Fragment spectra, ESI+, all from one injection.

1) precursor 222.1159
222.115	999	C9H20NO3S+ precursor
205.053	52
204.123	28
204.105	216	C9H18NO2S+ (H2O lost)
204.064	26
186.094	41	C9H16NOS+ (2 H2O lost)
176.070	25
175.086	115
163.123	68
158.060	37
156.102	604	C8H14NO2+ (CH6OS lost)
150.058	49	C5H12NO2S+ (C4H8O lost)
145.050	319
138.091	677	C8H12NO+ (CH8O2S lost)
133.032	29	C5H9O2S+ (C4H11NO lost)
130.086	31	C6H12NO2+ (C3H8OS lost)
127.039	30
123.092	27
122.063	41	C4H12NOS+ (C5H8O2 lost)
112.076	28	C6H10NO+ (C3H10O2S lost)
110.097	114	C7H12N+ (C2H8O3S lost)
110.071	29
105.037	418	C4H9OS+ (C5H11NO2 lost)
104.053	79	C4H10NS+ (C5H10O3 lost)
101.060	242	C5H9O2+ (C4H11NOS lost)
97.029	23
95.086	28	C7H11+ (C2H9NO3S lost)
86.097	27	C5H12N+ (C4H8O3S lost)
85.029	86	C4H5O2+ (C5H15NOS lost)
84.081	83	C5H10N+ (C4H10O3S lost)
83.050	42	C5H7O+ (C4H13NO2S lost)
72.081	23
70.066	85	C4H8N+ (C5H12O3S lost)
61.011	301	C2H5S+ (C7H15NO3 lost)
56.050	122	C3H6N+ (C6H14O3S lost)
55.055	65	C4H7+ (C5H13NO3S lost)
Which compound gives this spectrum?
Likely formula C9H19NO3S ([M+H]+, ion C9H20NO3S+). Estimated probability 0.96. tR 26 s.

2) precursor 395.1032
395.104	304	C14H13F2N8O4+ precursor
377.094	31
367.106	41
349.097	86	C13H11F2N8O2+ (CH2O2 lost)
318.104	43
296.089	107
295.087	999	C10H9F2N8O+ (C4H4O3 lost)
278.079	28
277.077	254	C10H7F2N8+ (C4H6O4 lost)
265.076	48	C9H7F2N8+ (C5H6O4 lost)
247.067	45
229.056	20
223.066	26
189.061	52
187.045	86
175.045	115
173.030	33
171.050	42
169.034	49
161.029	43
159.050	24
157.034	98
145.034	33
143.019	53
130.086	20
119.019	40
84.081	60	C5H10N+
72.082	27
70.066	24
Annotation?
Formula only (level 4): C14H12F2N8O4, [M+H]+. tR 22 s.

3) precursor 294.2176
294.217	358	C16H28N3O2+ precursor
278.194	29
277.191	287	C16H25N2O2+ (NH3 lost)
248.139	24
223.144	112	C12H19N2O2+ (C4H9N lost)
207.121	61
206.118	999	C12H16NO2+ (C4H12N2 lost)
149.060	48	C9H9O2+ (C7H19N3 lost)
147.113	22
138.055	37
130.086	61	C6H12NO2+ (C10H16N2 lost)
129.102	35
120.081	21
112.112	22
107.049	102	C7H7O+ (C9H21N3O lost)
84.081	137	C5H10N+
72.081	582	C4H10N+
Best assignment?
Likely formula C16H27N3O2 ([M+H]+, ion C16H28N3O2+). Likely class: Phenols. Estimated probability 0.98. tR 24 s.
Candidates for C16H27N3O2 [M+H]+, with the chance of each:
NCCCCNCCCNC(=O)CCc1ccc(O)cc1 (in silico) 0.19
NCCCNCCCCNC(=O)CCc1ccc(O)cc1 (in silico) 0.05
not listed 0.76

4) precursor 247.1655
247.165	77	C11H23N2O4+ precursor
229.155	72	C11H21N2O3+ (H2O lost)
187.144	188	C9H19N2O2+ (C2H4O2 lost)
169.134	34
146.117	999	C7H16NO2+ (C4H7NO2 lost)
124.087	47
98.003	36
86.097	575	C5H12N+ (C6H11NO4 lost)
84.081	58	C5H10N+ (C6H13NO4 lost)
84.045	62	C4H6NO+ (C7H17NO3 lost)
74.061	516	C3H8NO+ (C8H15NO3 lost)
72.082	36
70.066	45	C4H8N+ (C7H15NO4 lost)
58.066	43	C3H8N+ (C8H15NO4 lost)
56.050	70	C3H6N+ (C8H17NO4 lost)
Best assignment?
Likely formula C11H22N2O4 ([M+H]+, ion C11H23N2O4+). Likely class: Carboxylic acids and derivatives. Estimated probability 1.00. tR 131 s.
Candidates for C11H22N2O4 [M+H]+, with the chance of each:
COC(=O)C(CC(C)C)NC(=O)C(N)C(C)O (in silico) 0.10
CCC(C)C(NC(=O)C(N)C(C)O)C(=O)OC (in silico) 0.03
not listed 0.87

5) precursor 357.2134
357.214	181	C16H29N4O5+ precursor
260.159	37
258.146	32
240.134	262	C11H18N3O3+ (C5H11NO2 lost)
189.123	146	C8H17N2O3+ (C8H12N2O2 lost)
169.097	766	C8H13N2O2+ (C8H16N2O3 lost)
143.117	32
143.081	110	C6H11N2O2+
141.102	638	C7H13N2O+
129.102	55	C6H13N2O+
118.087	78	C5H12NO2+
115.087	62	C5H11N2O+
86.097	50	C5H12N+
84.081	89	C5H10N+
84.045	29
72.081	64	C4H10N+
70.066	999	C4H8N+
63.019	24
Identity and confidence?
Likely formula C16H28N4O5 ([M+H]+, ion C16H29N4O5+). Likely class: Polypeptides. Estimated probability 1.00. tR 34 s.
Candidates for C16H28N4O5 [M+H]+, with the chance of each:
CC(NC(=O)C(C)NC(=O)C1CCCN1)C(=O)NC(C(=O)O)C(C)C (in silico) 0.22
not listed 0.78

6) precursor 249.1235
249.124	102	C13H17N2O3+ precursor
233.083	71
232.097	999	C13H14NO3+ (NH3 lost)
232.074	94
231.113	239	C13H15N2O2+ (H2O lost)
228.820	64
214.087	720	C13H12NO2+ (H2O + NH3 lost)
196.076	113	C13H10NO+ (2 H2O + NH3 lost)
188.071	218	C11H10NO2+ (C2H7NO lost)
186.091	95	C12H12NO+ (CH5NO2 lost)
178.061	82
173.080	91
172.076	505	C11H10NO+ (C2H7NO2 lost)
168.081	261	C12H10N+ (CH7NO3 lost)
159.100	71
158.096	800	C11H12N+ (C2H5NO3 lost)
155.070	135	C8H11O3+ (C5H6N2 lost)
154.065	131	C11H8N+ (C2H9NO3 lost)
144.081	467	C10H10N+ (C3H7NO3 lost)
142.835	69
137.060	173	C8H9O2+ (C5H8N2O lost)
107.988	59
86.097	103	C5H12N+ (C8H5NO3 lost)
74.025	66	C2H4NO2+ (C11H13NO lost)
68.060	55
Which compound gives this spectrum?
Likely formula C13H16N2O3 ([M+H]+, ion C13H17N2O3+). Estimated probability 0.78. tR 63 s.
Candidates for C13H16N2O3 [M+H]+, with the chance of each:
2-amino-3-[2-(2-hydroxyethyl)-1H-indol-3-yl]propanoic acid, NC(Cc1c(CCO)[nH]c2ccccc12)C(=O)O 0.19
NC(CC12OCCC1Nc1ccccc12)C(=O)O 0.03
NC(CC12CCOC1Nc1ccccc12)C(=O)O 0.03
not listed 0.75

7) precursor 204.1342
204.135	999	C8H18N3O3+ precursor
195.036	13
186.112	11
186.065	20
173.092	21	C7H13N2O3+ (CH5N lost)
159.133	15
158.129	450	C7H16N3O+ (CH2O2 lost)
158.081	15
144.102	13
144.066	12
143.118	12
140.071	9
138.055	12
134.081	213	C5H12NO3+ (C3H6N2 lost)
130.086	22	C6H12NO2+ (C2H6N2O lost)
129.102	17
126.055	20	C6H8NO2+ (C2H10N2O lost)
117.055	51	C5H9O3+ (C3H9N3 lost)
116.071	49	C5H10NO2+ (C3H8N2O lost)
114.092	14
100.076	42	C5H10NO+ (C3H8N2O2 lost)
99.044	11
95.061	16
88.087	47	C3H10N3+ (C5H8O3 lost)
88.076	31	C4H10NO+ (C4H8N2O2 lost)
84.081	53	C5H10N+ (C3H8N2O3 lost)
84.045	22	C4H6NO+ (C4H12N2O2 lost)
72.081	15
71.061	135	C3H7N2+ (C5H11NO3 lost)
71.050	147	C4H7O+ (C4H11N3O2 lost)
70.066	67	C4H8N+ (C4H10N2O3 lost)
57.046	82	C2H5N2+ (C6H13NO3 lost)
What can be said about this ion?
Likely formula C8H17N3O3 ([M+H]+, ion C8H18N3O3+). Estimated probability 0.94. tR 17 s.
Candidates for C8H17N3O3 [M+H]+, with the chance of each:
CN=C(NC)NCCCC(O)C(=O)O (in silico) 0.20
not listed 0.80

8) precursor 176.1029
166.047	80
159.076	426	C6H11N2O3+ (NH3 lost)
158.118	233
158.092	75	C6H12N3O2+ (H2O lost)
158.080	55
154.035	65
149.029	88
140.107	635
139.042	91
131.019	216
130.097	120	C5H12N3O+ (CH2O2 lost)
130.086	55
116.071	427	C5H10NO2+ (CH4N2O lost)
115.087	210	C5H11N2O+ (CH3NO2 lost)
114.055	79	C5H8NO2+ (CH6N2O lost)
113.071	316	C5H9N2O+ (CH5NO2 lost)
112.112	228
112.087	82	C5H10N3+ (CH2O2 + H2O lost)
112.076	196
104.066	184
103.032	64
101.060	508	C5H9O2+ (CH5N3O lost)
98.060	80	C5H8NO+ (CH6N2O2 lost)
87.045	80	C4H7O2+ (C2H7N3O lost)
85.029	64	C4H5O2+ (C2H9N3O lost)
84.081	64	C5H10N+ (CH4N2O3 lost)
83.050	124	C5H7O+ (CH7N3O2 lost)
76.076	195	C3H10NO+ (C3H4N2O2 lost)
72.081	91	C4H10N+ (C2H4N2O3 lost)
71.050	57	C4H7O+ (C2H7N3O2 lost)
70.066	999	C4H8N+ (C2H6N2O3 lost)
69.034	82	C4H5O+ (C2H9N3O2 lost)
60.056	328
58.066	190	C3H8N+ (C3H6N2O3 lost)
57.034	65	C3H5O+ (C3H9N3O2 lost)
55.055	180	C4H7+ (C2H7N3O3 lost)
Identity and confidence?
Likely formula C6H13N3O3 ([M+H]+, ion C6H14N3O3+). Estimated probability 0.94. tR 20 s.
Candidates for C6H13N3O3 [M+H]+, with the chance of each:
Citrulline, NC(=O)NCCCC(N)C(=O)O 0.29
5-Guanidino-2-hydroxypentanoic acid, N=C(N)NCCCC(O)C(=O)O 0.11
not listed 0.60

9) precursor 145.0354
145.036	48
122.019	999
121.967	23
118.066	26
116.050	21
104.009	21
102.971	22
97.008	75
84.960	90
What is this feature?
No annotation. tR 92 s.

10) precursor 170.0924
170.092	999	C7H12N3O2+ precursor
152.071	48
142.098	345	C6H12N3O+ (CO lost)
128.071	31
125.071	59	C6H9N2O+ (CH3NO lost)
110.072	19
109.076	25
101.079	23
100.076	905	C5H10NO+ (C2H2N2O lost)
82.066	28
72.081	37	C4H10N+ (C3H2N2O2 lost)
Annotation?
The ion is C7H12N3O2+. Estimated probability 1.00. tR 22 s.

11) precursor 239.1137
239.113	999	C10H15N4O3+ precursor
224.090	509	C9H12N4O3+•
222.075	70
220.097	118
195.113	132
194.081	114
193.097	100
192.102	49
192.088	150
182.081	104	C9H12NO3+ (CH3N3 lost)
181.097	48	C9H13N2O2+ (CH2N2O lost)
179.155	61
179.080	57
179.057	207	C7H7N4O2+ (C3H8O lost)
175.122	81
170.093	99	C7H12N3O2+ (C3H3NO lost)
167.118	73	C9H15N2O+ (CN2O2 lost)
165.054	75
154.061	91	C6H8N3O2+ (C4H7NO lost)
153.066	67	C7H9N2O2+ (C3H6N2O lost)
140.034	96	C6H6NO3+ (C4H9N3 lost)
139.087	108	C7H11N2O+ (C3H4N2O2 lost)
136.076	221	C8H10NO+ (C2H5N3O2 lost)
135.092	81	C8H11N2+ (C2H4N2O3 lost)
130.086	65	C6H12NO2+ (C4H3N3O lost)
129.102	176	C6H13N2O+ (C4H2N2O2 lost)
126.103	51	C6H12N3+ (C4H3NO3 lost)
123.092	190	C7H11N2+ (C3H4N2O3 lost)
110.072	77	C5H8N3+ (C5H7NO3 lost)
110.060	75	C6H8NO+ (C4H7N3O2 lost)
109.076	258	C6H9N2+ (C4H6N2O3 lost)
108.056	66	C5H6N3+ (C5H9NO3 lost)
101.060	146	C5H9O2+ (C5H6N4O lost)
84.081	220	C5H10N+ (C5H5N3O3 lost)
72.081	104	C4H10N+ (C6H5N3O3 lost)
70.066	141	C4H8N+ (C6H7N3O3 lost)
Best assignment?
The ion is C10H15N4O3+. Estimated probability 0.94. tR 25 s.

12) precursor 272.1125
272.112	999	C12H18NO6+ precursor
254.103	65	C12H16NO5+ (H2O lost)
175.118	78
172.096	80	C8H14NO3+ (C4H4O3 lost)
154.086	399	C8H12NO2+ (C4H6O4 lost)
142.086	147	C7H12NO2+ (C5H6O4 lost)
142.050	108	C6H8NO3+ (C6H10O3 lost)
137.060	153	C8H9O2+ (C4H9NO4 lost)
136.076	95	C8H10NO+ (C4H8O5 lost)
127.039	63	C6H7O3+ (C6H11NO3 lost)
124.039	53	C6H6NO2+ (C6H12O4 lost)
119.049	134	C8H7O+ (C4H11NO5 lost)
116.071	111	C5H10NO2+ (C7H8O4 lost)
111.044	92	C6H7O2+ (C6H11NO4 lost)
109.065	136	C7H9O+ (C5H9NO5 lost)
108.081	80	C7H10N+ (C5H8O6 lost)
101.024	142	C4H5O3+ (C8H13NO3 lost)
100.040	333	C4H6NO2+ (C8H12O4 lost)
99.045	122	C5H7O2+ (C7H11NO4 lost)
95.049	112	C6H7O+ (C6H11NO5 lost)
94.066	88	C6H8N+ (C6H10O6 lost)
93.070	59	C7H9+ (C5H9NO6 lost)
91.055	558	C7H7+ (C5H11NO6 lost)
86.097	72	C5H12N+ (C7H6O6 lost)
84.081	177	C5H10N+ (C7H8O6 lost)
84.045	52	C4H6NO+ (C8H12O5 lost)
83.050	118	C5H7O+ (C7H11NO5 lost)
81.070	189	C6H9+ (C6H9NO6 lost)
81.034	92	C5H5O+ (C7H13NO5 lost)
79.055	65	C6H7+ (C6H11NO6 lost)
72.081	81	C4H10N+
70.066	289	C4H8N+
69.034	91	C4H5O+
67.055	53	C5H7+
60.045	240	C2H6NO+
56.050	54	C3H6N+
What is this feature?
Tentative composition C12H18NO6+. Estimated probability 0.53. tR 29 s.

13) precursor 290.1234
290.124	65	C12H20NO7+ precursor
273.117	81
272.113	999	C12H18NO6+ (H2O lost)
254.102	50	C12H16NO5+ (2 H2O lost)
190.086	51	C11H12NO2+ (CH8O5 lost)
173.129	53
172.097	118	C8H14NO3+ (C4H6O4 lost)
154.086	245	C8H12NO2+ (C4H8O5 lost)
146.118	181	C7H16NO2+ (C5H4O5 lost)
145.097	54
142.086	63	C7H12NO2+ (C5H8O5 lost)
137.060	140	C8H9O2+ (C4H11NO5 lost)
136.076	93	C8H10NO+ (C4H10O6 lost)
130.087	57	C6H12NO2+ (C6H8O5 lost)
128.071	56	C6H10NO2+ (C6H10O5 lost)
127.039	45	C6H7O3+ (C6H13NO4 lost)
119.049	97	C8H7O+ (C4H13NO6 lost)
118.050	59	C4H8NO3+ (C8H12O4 lost)
112.076	50	C6H10NO+ (C6H10O6 lost)
111.044	59	C6H7O2+ (C6H13NO5 lost)
109.065	138	C7H9O+ (C5H11NO6 lost)
108.081	56	C7H10N+ (C5H10O7 lost)
101.024	138	C4H5O3+ (C8H15NO4 lost)
100.040	285	C4H6NO2+ (C8H14O5 lost)
95.050	94	C6H7O+ (C6H13NO6 lost)
94.066	72	C6H8N+ (C6H12O7 lost)
93.070	43	C7H9+ (C5H11NO7 lost)
91.055	466	C7H7+ (C5H13NO7 lost)
86.097	82	C5H12N+
85.029	45	C4H5O2+
84.081	135	C5H10N+
81.070	133	C6H9+
72.082	62	C4H10N+
70.066	95	C4H8N+
69.034	51	C4H5O+
60.045	230	C2H6NO+
What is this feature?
Likely formula C12H19NO7 ([M+H]+, ion C12H20NO7+). Estimated probability 0.98. tR 29 s.

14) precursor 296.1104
296.110	999	C12H19NNaO6+ precursor
250.803	36
225.121	39
181.096	34
172.214	38
168.062	30
137.095	72	C7H14NaO+ (C5H5NO5 lost)
130.086	81	C6H12NO2+ (C6H7NaO4 lost)
129.103	53
124.082	38
123.092	105
123.079	177
122.071	58
121.084	26
120.081	247	C8H10N+ (C4H9NaO6 lost)
118.061	25
112.038	29	C3H7NNaO2+ (C9H12O4 lost)
86.097	76	C5H12N+
84.081	160	C5H10N+
72.082	26	C4H10N+
70.066	61	C4H8N+
Annotation?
The ion is C12H19NNaO6+. This ion alone may not settle the call. Estimated probability 0.91. tR 35 s.

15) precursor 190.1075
190.107	98	C8H16NO4+ precursor
172.133	570
172.097	249	C8H14NO3+ (H2O lost)
162.055	94
154.123	523
154.086	206	C8H12NO2+ (2 H2O lost)
148.097	211	C6H14NO3+ (C2H2O lost)
145.040	62
144.138	196
144.102	999	C7H14NO2+ (CH2O2 lost)
130.086	248	C6H12NO2+ (C2H4O2 lost)
130.050	85	C5H8NO3+ (C3H8O lost)
129.102	95
128.071	104	C6H10NO2+ (C2H6O2 lost)
127.087	55
126.128	86
126.092	309	C7H12NO+ (CH2O2 + H2O lost)
118.086	101	C5H12NO2+ (C3H4O2 lost)
112.076	186	C6H10NO+ (C2H6O3 lost)
102.092	501	C5H12NO+ (C3H4O3 lost)
101.060	747	C5H9O2+ (C3H7NO2 lost)
100.076	259	C5H10NO+ (C3H6O3 lost)
98.097	55	C6H12N+ (C2H4O4 lost)
90.092	190	C4H12NO+ (C4H4O3 lost)
88.040	52	C3H6NO2+ (C5H10O2 lost)
86.097	203	C5H12N+ (C3H4O4 lost)
85.065	393	C5H9O+ (C3H7NO3 lost)
84.081	651	C5H10N+ (C3H6O4 lost)
83.050	168	C5H7O+ (C3H9NO3 lost)
82.066	150	C5H8N+ (C3H8O4 lost)
73.065	73	C4H9O+ (C4H7NO3 lost)
72.081	585	C4H10N+ (C4H6O4 lost)
70.066	159	C4H8N+ (C4H8O4 lost)
69.034	63	C4H5O+ (C4H11NO3 lost)
60.045	101	C2H6NO+ (C6H10O3 lost)
55.055	270	C4H7+ (C4H9NO4 lost)
Which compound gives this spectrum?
The ion is C8H16NO4+. Likely class: Carboxylic acids and derivatives. Estimated probability 1.00. tR 28 s.

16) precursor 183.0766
183.077	979	C8H11N2O3+ precursor
166.087	74
166.049	241
165.102	114
165.066	363	C8H9N2O2+ (H2O lost)
165.055	82
155.975	62
139.086	999	C7H11N2O+ (CO2 lost)
138.091	104
137.096	60
137.080	67
137.071	269	C7H9N2O+ (CH2O2 lost)
137.060	135
136.076	340
131.975	83
129.055	77	C6H9O3+ (C2H2N2 lost)
124.076	105	C7H10NO+ (CHNO2 lost)
123.092	57
123.081	183
123.055	67	C6H7N2O+ (C2H4O2 lost)
123.044	107	C7H7O2+ (CH4N2O lost)
119.049	73
113.964	120
111.044	104	C6H7O2+ (C2H4N2O lost)
109.065	73	C7H9O+ (CH2N2O2 lost)
99.045	59	C5H7O2+ (C3H4N2O lost)
95.086	79	C7H11+ (CN2O3 lost)
85.029	81	C4H5O2+ (C4H6N2O lost)
84.081	84	C5H10N+ (C3HNO3 lost)
83.050	275	C5H7O+ (C3H4N2O2 lost)
81.070	61	C6H9+ (C2H2N2O3 lost)
81.034	111	C5H5O+ (C3H6N2O2 lost)
70.066	72	C4H8N+ (C4H3NO3 lost)
69.034	235	C4H5O+ (C4H6N2O2 lost)
57.034	58	C3H5O+ (C5H6N2O2 lost)
56.966	92
Which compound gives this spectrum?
The ion is C8H11N2O3+. Estimated probability 0.93. tR 36 s.

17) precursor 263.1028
245.093	88	C13H13N2O3+ (H2O lost)
235.999	40
221.092	261	C11H13N2O3+ (C2H2O lost)
218.084	48
217.096	41
203.081	219	C11H11N2O2+ (C2H4O2 lost)
186.141	49
175.087	480	C10H11N2O+ (C3H4O3 lost)
158.079	68
158.060	152	C10H8NO+ (C3H7NO3 lost)
157.076	999	C10H9N2+ (C3H6O4 lost)
130.065	102	C9H8N+ (C4H7NO4 lost)
120.081	139	C8H10N+ (C5H5NO4 lost)
116.071	89	C5H10NO2+ (C8H5NO2 lost)
105.910	42
104.053	39
86.097	49
70.066	61	C4H8N+ (C9H7NO4 lost)
Best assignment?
Likely formula C13H14N2O4 ([M+H]+, ion C13H15N2O4+). Estimated probability 0.98. tR 119 s.
Candidates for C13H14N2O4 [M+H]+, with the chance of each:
CC(=O)N1C(C(=O)O)CC2(O)c3ccccc3NC12 0.40
2-acetamido-3-(2-oxo-1,3-dihydroindol-3-yl)propanoic acid, CC(=O)NC(CC1C(=O)Nc2ccccc21)C(=O)O 0.16
not listed 0.44

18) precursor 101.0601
101.060	309	C5H9O2+ precursor
95.019	24
84.081	33
84.045	402
83.050	170	C5H7O+ (H2O lost)
82.066	22
82.014	40
78.010	22
77.009	79
72.081	73
59.999	22
59.050	312	C3H7O+ (C2H2O lost)
58.999	60
57.054	34
57.034	42	C3H5O+ (C2H4O lost)
56.966	22
56.050	717
55.055	999	C4H7+ (CH2O2 lost)
What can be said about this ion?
Likely formula C5H8O2 ([M+H]+, ion C5H9O2+). Estimated probability 0.97. tR 20 s.
Candidates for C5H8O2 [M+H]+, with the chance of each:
5-valerolactone, O=C1CCCCO1 0.48
4-pentenoic acid, C=CCCC(=O)O 0.05
Gamma-Valerolactone, CC1CCC(=O)O1 0.05
Glutaraldehyde, O=CCCCC=O 0.03
not listed 0.39

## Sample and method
Species: Rattus norvegicus
Acquired on: Q Exactive
Extract: methanol-water methanol-water (1:1)
Latitude and longitude as deposited: 42.06 N, 87.67 W
Strain: Sprague Dawley
Method: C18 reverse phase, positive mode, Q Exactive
Material: feces
Treatment: prebiotic diet (GOS and polydextrose)
Time: time point 2
Study: ONR Primary - Stool and Plasma
